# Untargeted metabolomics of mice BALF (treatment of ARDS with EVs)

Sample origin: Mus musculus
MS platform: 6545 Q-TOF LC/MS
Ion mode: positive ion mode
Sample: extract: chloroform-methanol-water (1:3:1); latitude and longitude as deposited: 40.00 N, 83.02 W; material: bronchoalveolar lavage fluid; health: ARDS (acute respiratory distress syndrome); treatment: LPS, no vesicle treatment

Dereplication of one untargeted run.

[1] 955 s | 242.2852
57.070	999	C4H9+
242.285	475	C16H36N+ (precursor)
71.086	404	C5H11+
85.100	367	C6H13+
97.102	132	C7H13+
192.936	106
161.130	74
99.960	73
165.164	69
184.204	46
210.998	38
Result: The ion is C16H36N+. Likely class: Organonitrogen compounds. Confidence 1.00.

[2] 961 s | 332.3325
332.332	999	C23H42N+ (precursor)
240.268	352	C16H34N+ (loss of C7H8)
91.054	209	C7H7+
256.997	54
268.100	33
287.010	32
58.065	31	C3H8N+
103.077	15
123.040	15
147.076	11
Result: [M]+ of C23H42N: Benzyl-dimethyl-tetradecylammonium, CCCCCCCCCCCCCC[N+](C)(C)Cc1ccccc1, or an isomer much like it. Likely class: Benzene and substituted derivatives. Confidence 0.93.
Ranked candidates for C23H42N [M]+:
Benzyl-dimethyl-tetradecylammonium, CCCCCCCCCCCCCC[N+](C)(C)Cc1ccccc1 0.39
benzyl-ethyl-methyl-tridecylazanium, CCCCCCCCCCCCC[N+](C)(CC)Cc1ccccc1 0.04
none of these 0.57

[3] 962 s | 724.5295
361.273	999	C23H37O3+
129.051	289
104.108	216	C5H14NO+
121.101	200	C9H13+
89.061	200
68.059	182
107.086	181	C8H11+
279.272	176
157.102	171	C12H13+
55.055	170	C4H7+
364.259	165
551.504	159	C35H67O4+
724.523	149	C41H75NO7P+ (precursor)
681.482	138	C39H70O7P+ (loss of C2H5N)
119.085	135	C9H11+
60.081	132	C3H10N+
81.070	129	C6H9+
552.507	129
203.184	126
273.162	120
79.054	119	C6H7+
111.078	110
133.083	105
177.125	102
681.881	98
661.417	91
133.103	90
177.110	89
Result: The ion is C41H75NO7P+. Likely class: Glycerophospholipids. Confidence 0.98.

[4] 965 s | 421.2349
421.234	999	C18H39NaO7P+ (precursor)
321.145	504	C12H27NaO6P+
146.982	236	C2H5NaO4P+
203.044	121	C6H13NaO4P+
221.056	57
366.892	29
385.170	28
107.052	28
249.182	21
83.086	19
389.037	19
Result: C18H39NaO7P+; most likely C18H39O7P as [M+Na]+. No structure assigned. Confidence 0.97.
Ranked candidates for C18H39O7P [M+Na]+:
Tri(butoxyethyl)phosphate, CCCCOCCOP(=O)(OCCOCCCC)OCCOCCCC 0.17
none of these 0.83

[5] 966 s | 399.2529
199.074	999	C6H16O5P+
101.097	927	C6H13O+
83.087	619	C6H11+
57.069	552	C4H9+
321.210	550
319.195	462
55.054	285	C4H7+
98.984	259	H4O4P+
101.023	163
308.296	129
295.192	96
166.060	95
257.253	80
353.167	77
163.016	72
320.206	68
326.250	61
281.263	59
318.179	48
224.107	46
161.029	44
317.179	43
335.150	41
283.265	40
328.159	39
125.002	39
169.027	33
299.163	32	C12H28O6P+
Result: Formula C18H39O7P, ion [M+H]+. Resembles Tri(butoxyethyl)phosphate (CCCCOCCOP(=O)(OCCOCCCC)OCCOCCCC) but not peak for peak; possibly an isomer.
